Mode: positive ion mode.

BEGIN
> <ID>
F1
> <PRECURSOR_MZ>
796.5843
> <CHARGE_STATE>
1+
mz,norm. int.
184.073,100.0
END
Tentative composition C45H83NO8P+. Retention time: 11.8 min. Energy setting: 30.
Peak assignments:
m/z 184.073 C5H15NO4P+

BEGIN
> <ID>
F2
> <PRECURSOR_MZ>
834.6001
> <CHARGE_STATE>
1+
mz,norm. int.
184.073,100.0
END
[M+H]+ of PC 40:6, C48H84NO8P. Confidence 0.98. Retention time: 11.8 min. Energy setting: 30.
Peak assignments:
m/z 184.073 C5H15NO4P+

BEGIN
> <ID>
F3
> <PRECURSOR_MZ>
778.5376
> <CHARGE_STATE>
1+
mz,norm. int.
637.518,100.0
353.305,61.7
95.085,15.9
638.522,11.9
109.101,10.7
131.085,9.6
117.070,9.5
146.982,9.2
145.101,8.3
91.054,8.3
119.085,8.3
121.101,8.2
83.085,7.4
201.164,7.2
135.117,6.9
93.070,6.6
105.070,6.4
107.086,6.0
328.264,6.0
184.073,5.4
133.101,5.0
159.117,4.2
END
Composition C44H77NO8P+; not identified further. Confidence 1.00. Retention time: 11.8 min. Energy setting: 30.
Peak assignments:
m/z 83.085 C6H11+
m/z 91.054 C7H7+
m/z 93.070 C7H9+
m/z 95.085 C7H11+
m/z 105.070 C8H9+
m/z 107.086 C8H11+
m/z 109.101 C8H13+
m/z 117.070 C9H9+
m/z 119.085 C9H11+
m/z 121.101 C9H13+
m/z 131.085 C10H11+
m/z 133.101 C10H13+
m/z 135.117 C10H15+
m/z 145.101 C11H13+
m/z 159.117 C12H15+
m/z 184.073 C5H15NO4P+
m/z 201.164 C15H21+
m/z 328.264 C22H34NO+
m/z 353.305 C22H41O3+
m/z 637.518 C42H69O4+

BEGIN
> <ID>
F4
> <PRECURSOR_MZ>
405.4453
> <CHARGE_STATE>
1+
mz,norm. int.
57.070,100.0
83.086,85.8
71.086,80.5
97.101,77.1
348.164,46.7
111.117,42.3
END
The ion is best explained as C29H57+. Retention time: 11.8 min. Energy setting: 30.
Peak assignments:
m/z 57.070 C4H9+
m/z 71.086 C5H11+
m/z 83.086 C6H11+
m/z 97.101 C7H13+
m/z 111.117 C8H15+

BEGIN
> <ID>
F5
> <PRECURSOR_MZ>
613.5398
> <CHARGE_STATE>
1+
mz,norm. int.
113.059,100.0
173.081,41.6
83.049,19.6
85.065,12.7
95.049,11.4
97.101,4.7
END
C37H73O6+; most likely C37H72O6 as [M+H]+. No structure assigned. Confidence 0.85. Retention time: 11.8 min. Energy setting: 30.
Possible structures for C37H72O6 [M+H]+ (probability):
10% CC(=O)OC1CC(O)C(OC(C)CCCCCCCCCCCCCCCCCCCCCCCCCC(C)O)OC1C (in silico)
90% something else
Peak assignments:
m/z 83.049 C5H7O+
m/z 85.065 C5H9O+
m/z 95.049 C6H7O+
m/z 97.101 C7H13+
m/z 113.059 C6H9O2+
m/z 173.081 C8H13O4+

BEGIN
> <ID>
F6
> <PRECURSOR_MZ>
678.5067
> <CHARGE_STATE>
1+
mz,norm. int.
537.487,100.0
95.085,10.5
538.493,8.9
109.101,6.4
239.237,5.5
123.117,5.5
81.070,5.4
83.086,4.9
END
PE 31:0, C36H72NO8P, [M+H]+; phosphatidylethanolamine by its class-specific fragments. Retention time: 12.0 min. Energy setting: 30.
Peak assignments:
m/z 81.070 C6H9+
m/z 83.086 C6H11+
m/z 95.085 C7H11+
m/z 109.101 C8H13+
m/z 123.117 C9H15+
m/z 239.237 C16H31O+
m/z 537.487 C34H65O4+

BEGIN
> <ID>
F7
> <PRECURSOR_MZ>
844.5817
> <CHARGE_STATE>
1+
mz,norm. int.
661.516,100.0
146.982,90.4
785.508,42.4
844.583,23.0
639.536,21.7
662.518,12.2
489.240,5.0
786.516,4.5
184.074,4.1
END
C47H84NNaO8P+; most likely C47H84NO8P as [M+Na]+. No structure assigned. Confidence 0.98. Retention time: 12.0 min. Energy setting: 30.
Peak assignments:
m/z 146.982 C2H5NaO4P+
m/z 639.536 C45H69NO+•
m/z 785.508 C44H75NaO8P+ (loss of C3H9N)
m/z 844.583 precursor

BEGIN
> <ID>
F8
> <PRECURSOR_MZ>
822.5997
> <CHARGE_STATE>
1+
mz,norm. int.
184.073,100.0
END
Tentative composition C47H85NO8P+. Retention time: 12.1 min. Energy setting: 30.
Peak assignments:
m/z 184.073 C5H15NO4P+

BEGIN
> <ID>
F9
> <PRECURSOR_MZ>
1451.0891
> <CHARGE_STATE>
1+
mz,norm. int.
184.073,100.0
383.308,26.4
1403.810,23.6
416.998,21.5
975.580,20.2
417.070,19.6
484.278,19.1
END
Not annotated. Retention time: 12.1 min. Energy setting: 30.

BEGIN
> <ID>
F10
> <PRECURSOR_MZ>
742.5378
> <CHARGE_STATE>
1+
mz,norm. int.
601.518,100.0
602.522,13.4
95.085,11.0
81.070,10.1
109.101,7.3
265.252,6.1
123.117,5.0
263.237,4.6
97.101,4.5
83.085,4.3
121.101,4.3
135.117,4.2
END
[M+H]+ of PE 36:3, C41H76NO8P (rule-based lipid annotation). Retention time: 12.1 min. Energy setting: 30.
Peak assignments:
m/z 81.070 C6H9+
m/z 83.085 C6H11+
m/z 95.085 C7H11+
m/z 97.101 C7H13+
m/z 109.101 C8H13+
m/z 121.101 C9H13+
m/z 123.117 C9H15+
m/z 135.117 C10H15+
m/z 263.237 C18H31O+
m/z 265.252 C18H33O+
m/z 601.518 C39H69O4+

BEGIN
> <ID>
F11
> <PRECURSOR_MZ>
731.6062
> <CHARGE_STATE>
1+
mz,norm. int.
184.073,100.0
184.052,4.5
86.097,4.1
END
sphingomyelin; SM 36:1;O2; C41H83N2O6P; [M+H]+. Retention time: 12.1 min. Energy setting: 30.
Peak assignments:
m/z 86.097 C5H12N+
m/z 184.073 C5H15NO4P+

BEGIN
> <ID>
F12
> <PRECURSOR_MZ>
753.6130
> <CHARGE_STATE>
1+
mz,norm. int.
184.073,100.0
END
Unassigned. Retention time: 12.2 min. Energy setting: 30.

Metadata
Organism or sample type: Caenorhabditis elegans
Acquired on: Thermo Orbitrap ID-X Tribrid
Time: day 1 adult
Method: positive mode lipidomics, C18
Medium: NGM plates with OP50, 51 mM NaCl
Genotype: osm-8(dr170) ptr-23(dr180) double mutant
Material: whole worms (day 1 adults)
This injection: sample source: C.Elegans tissue
Study: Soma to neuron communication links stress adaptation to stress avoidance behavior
